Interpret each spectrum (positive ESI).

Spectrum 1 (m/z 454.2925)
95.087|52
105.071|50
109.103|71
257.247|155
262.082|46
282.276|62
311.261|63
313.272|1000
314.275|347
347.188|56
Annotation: LPE 16:0, C21H44NO7P, [M+H]+; lysophosphatidylethanolamine by its class-specific fragments. The spectrum gives chain length, not branching or attachment site. Retention time: 343 s.
Assigned peaks: 257.247 = C16H33O2+; 313.272 = C19H37O3+

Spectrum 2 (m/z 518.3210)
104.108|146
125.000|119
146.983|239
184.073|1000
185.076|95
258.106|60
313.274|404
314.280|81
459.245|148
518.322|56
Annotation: Ion formula C24H50NNaO7P+; adduct and structure open. Likely class: Glycerophospholipids. Retention time: 346 s.
Assigned peaks: 313.274 = C19H37O3+; 518.322 = precursor

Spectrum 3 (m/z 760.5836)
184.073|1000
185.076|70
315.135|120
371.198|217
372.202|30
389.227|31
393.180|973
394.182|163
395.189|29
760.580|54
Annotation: phosphatidylcholine; PC 34:1; C42H82NO8P; [M+H]+. Retention time: 350 s.
Assigned peaks: 184.073 = C5H15NO4P+; 315.135 = C15H24O5P+; 371.198 = C19H32O5P+; 760.580 = precursor

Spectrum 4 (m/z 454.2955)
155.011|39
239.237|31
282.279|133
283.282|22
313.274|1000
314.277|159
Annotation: Lipid LPE 16:0 (C21H44NO7P, [M+H]+); chains and positions are not fixed. Retention time: 350 s.
Assigned peaks: 282.279 = C18H36NO+; 313.274 = C19H37O3+

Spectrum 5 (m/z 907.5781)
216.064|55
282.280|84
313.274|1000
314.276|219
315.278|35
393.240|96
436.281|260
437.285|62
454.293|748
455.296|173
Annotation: Ion formula C42H89N2O14P2+; adduct and structure open. Likely class: Glycerophospholipids. Retention time: 352 s.
Assigned peaks: 216.064 = C5H15NO6P+; 282.280 = C18H36NO+; 313.274 = C19H37O3+; 436.281 = C21H43NO6P+

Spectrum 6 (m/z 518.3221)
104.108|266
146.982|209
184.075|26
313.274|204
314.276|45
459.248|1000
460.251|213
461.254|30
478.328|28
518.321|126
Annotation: Lipid LPC 16:0 (C24H50NO7P, [M+Na]+); chains and positions are not fixed. Retention time: 353 s.
Assigned peaks: 104.108 = C5H14NO+; 146.982 = C2H5NaO4P+; 313.274 = C19H37O3+; 459.248 = C21H41NaO7P+ (loss of C3H9N); 518.321 = precursor

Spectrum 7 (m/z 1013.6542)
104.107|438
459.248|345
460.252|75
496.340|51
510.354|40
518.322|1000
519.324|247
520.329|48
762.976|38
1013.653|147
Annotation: Ion formula C48H100N2NaO14P2+; adduct and structure open. Retention time: 354 s.
Assigned peaks: 104.107 = C5H14NO+; 1013.653 = precursor

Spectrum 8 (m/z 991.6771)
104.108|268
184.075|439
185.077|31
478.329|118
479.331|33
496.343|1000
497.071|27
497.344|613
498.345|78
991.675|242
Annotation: Ion formula C48H101N2O14P2+; adduct and structure open. Likely class: Glycerophospholipids. Retention time: 355 s.
Assigned peaks: 184.075 = C12H10NO+; 496.343 = C31H46NO4+; 991.675 = precursor

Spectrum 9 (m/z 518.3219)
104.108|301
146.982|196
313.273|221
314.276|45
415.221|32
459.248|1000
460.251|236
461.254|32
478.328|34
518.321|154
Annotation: Lipid LPC 16:0 (C24H50NO7P, [M+Na]+); chains and positions are not fixed. Retention time: 355 s.
Assigned peaks: 146.982 = C2H5NaO4P+; 313.273 = C19H37O3+; 459.248 = C21H41NaO7P+ (loss of C3H9N); 518.321 = precursor

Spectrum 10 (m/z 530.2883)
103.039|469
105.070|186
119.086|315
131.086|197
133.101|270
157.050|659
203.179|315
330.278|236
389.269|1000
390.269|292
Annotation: C26H45NO8P+; most likely C26H44NO8P as [M+H]+. No structure assigned. Likely class: Glycerophospholipids. Retention time: 361 s.
Assigned peaks: 103.039 = C4H7O3+; 105.070 = C8H9+; 119.086 = C9H11+; 131.086 = C10H11+; 133.101 = C10H13+; 157.050 = C7H9O4+; 203.179 = C15H23+; 330.278 = C22H36NO+; 389.269 = C24H37O4+
Chance of each structure for C26H44NO8P [M+H]+: CCCCCC=CCC=CCC=CCC=CCCCC(=O)OCC(COP(=O)(O)OCCN)OC=O (in silico) (0.07); CCCCCC=CCC=CCC=CCC=CCCCC(=O)OC(COC=O)COP(=O)(O)OCCN (in silico) (0.06); none of these (0.87)

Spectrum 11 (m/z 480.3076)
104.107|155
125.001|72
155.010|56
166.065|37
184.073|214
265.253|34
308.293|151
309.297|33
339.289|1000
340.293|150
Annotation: Ion formula C23H47NO7P+; adduct and structure open. Retention time: 364 s.
Assigned peaks: 104.107 = C5H14NO+; 125.001 = C2H6O4P+; 155.010 = C3H8O5P+; 184.073 = C5H15NO4P+; 308.293 = C20H38NO+; 339.289 = C21H39O3+

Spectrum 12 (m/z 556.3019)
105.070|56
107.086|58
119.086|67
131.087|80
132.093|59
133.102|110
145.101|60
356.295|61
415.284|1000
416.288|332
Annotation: Ion formula C28H47NO8P+; adduct and structure open. Retention time: 375 s.
Assigned peaks: 105.070 = C8H9+; 107.086 = C8H11+; 119.086 = C9H11+; 145.101 = C11H13+; 356.295 = C24H38NO+; 415.284 = C26H39O4+

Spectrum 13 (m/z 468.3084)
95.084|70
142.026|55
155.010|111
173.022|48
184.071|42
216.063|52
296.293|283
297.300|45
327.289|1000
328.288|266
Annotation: Fragments are those of a lysophosphatidylethanolamine. Mass fits LPE 17:0, C22H46NO7P, as [M+H]+. The spectrum gives chain length, not branching or attachment site. Retention time: 378 s.
Assigned peaks: 142.026 = C2H9NO4P+; 155.010 = C3H8O5P+; 216.063 = C5H15NO6P+; 327.289 = C20H39O3+

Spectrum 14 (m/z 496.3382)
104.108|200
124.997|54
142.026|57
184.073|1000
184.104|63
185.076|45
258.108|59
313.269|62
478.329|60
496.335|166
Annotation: [M+H]+ of LPC 16:0, C24H50NO7P (rule-based lipid annotation). Retention time: 378 s.
Assigned peaks: 104.108 = C5H14NO+; 142.026 = C2H9NO4P+; 184.073 = C5H15NO4P+; 478.329 = C24H49NO6P+ (loss of H2O); 496.335 = precursor

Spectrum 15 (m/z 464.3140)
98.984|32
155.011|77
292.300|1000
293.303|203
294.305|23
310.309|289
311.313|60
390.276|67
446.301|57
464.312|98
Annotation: C23H46NO6P, seen as [M+H]+: LPE O-18:2. Retention time: 383 s.
Assigned peaks: 155.011 = C3H8O5P+; 292.300 = C20H38N+; 310.309 = C20H40NO+; 390.276 = C20H41NO4P+ (loss of C3H6O2); 446.301 = C23H45NO5P+ (loss of H2O); 464.312 = precursor

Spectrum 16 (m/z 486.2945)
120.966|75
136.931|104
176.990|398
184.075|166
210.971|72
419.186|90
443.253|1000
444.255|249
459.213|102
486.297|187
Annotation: Ion formula C23H46NNaO6P+; adduct and structure open. Retention time: 385 s.
Assigned peaks: 184.075 = C12H10NO+; 443.253 = C21H41NaO6P+ (loss of C2H5N); 486.297 = precursor

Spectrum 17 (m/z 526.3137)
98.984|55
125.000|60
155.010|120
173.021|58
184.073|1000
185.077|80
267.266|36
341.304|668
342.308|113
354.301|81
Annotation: Lipid LPS 18:0 (C24H48NO9P, [M+H]+); chains and positions are not fixed. Retention time: 399 s.
Assigned peaks: 98.984 = H4O4P+; 125.000 = C2H6O4P+; 155.010 = C3H8O5P+; 173.021 = C3H10O6P+; 184.073 = C5H15NO4P+; 341.304 = C21H41O3+; 354.301 = C21H40NO3+

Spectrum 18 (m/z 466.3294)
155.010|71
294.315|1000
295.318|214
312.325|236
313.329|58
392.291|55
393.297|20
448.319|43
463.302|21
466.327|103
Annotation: C23H49NO6P+; most likely C23H48NO6P as [M+H]+. No structure assigned. Likely class: Glycerophospholipids. Retention time: 421 s.
Assigned peaks: 155.010 = C3H8O5P+; 294.315 = C20H40N+; 312.325 = C20H42NO+; 392.291 = C20H43NO4P+ (loss of C3H6O2); 448.319 = C23H47NO5P+ (loss of H2O); 466.327 = precursor
Chance of each structure for C23H48NO6P [M+H]+: CCCCCCCCC=CCCCCCCCCNCCOP(=O)(O)OCC(O)CO (in silico) (0.09); none of these (0.91)

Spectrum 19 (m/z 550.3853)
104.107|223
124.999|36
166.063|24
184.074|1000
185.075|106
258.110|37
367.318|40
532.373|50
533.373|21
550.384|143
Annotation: lysophosphatidylcholine; LPC 20:1; C28H56NO7P; [M+H]+. The chain is known only by its carbons and double bonds. Retention time: 422 s.
Assigned peaks: 104.107 = C5H14NO+; 184.074 = C5H15NO4P+; 532.373 = C28H55NO6P+ (loss of H2O); 550.384 = precursor

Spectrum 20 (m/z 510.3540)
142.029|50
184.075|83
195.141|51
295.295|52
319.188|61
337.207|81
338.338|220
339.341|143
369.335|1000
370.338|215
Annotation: Ion formula C25H53NO7P+; adduct and structure open. Likely class: Glycerophospholipids. Retention time: 458 s.
Assigned peaks: 184.075 = C12H10NO+; 369.335 = C23H45O3+

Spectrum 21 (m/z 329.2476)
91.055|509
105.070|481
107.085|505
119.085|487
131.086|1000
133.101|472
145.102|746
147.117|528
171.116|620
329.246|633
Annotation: Ion formula C22H33O2+; adduct and structure open. Retention time: 511 s.
Assigned peaks: 91.055 = C7H7+; 105.070 = C8H9+; 107.085 = C8H11+; 119.085 = C9H11+; 131.086 = C10H11+; 133.101 = C10H13+; 147.117 = C11H15+; 171.116 = C13H15+; 329.246 = precursor

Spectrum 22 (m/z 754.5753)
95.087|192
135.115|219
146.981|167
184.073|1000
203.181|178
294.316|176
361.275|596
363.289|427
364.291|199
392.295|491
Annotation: Ion formula C43H81NO7P+; adduct and structure open. Likely class: Glycerophospholipids. Retention time: 558 s.
Assigned peaks: 184.073 = C5H15NO4P+; 294.316 = C20H40N+; 363.289 = C23H39O3+; 392.295 = C27H38NO+

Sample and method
Sample origin: Homo sapiens
Mass spectrometer: maXis
Method: organic extract, maXis
Material: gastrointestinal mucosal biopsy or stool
Study: Human dataset
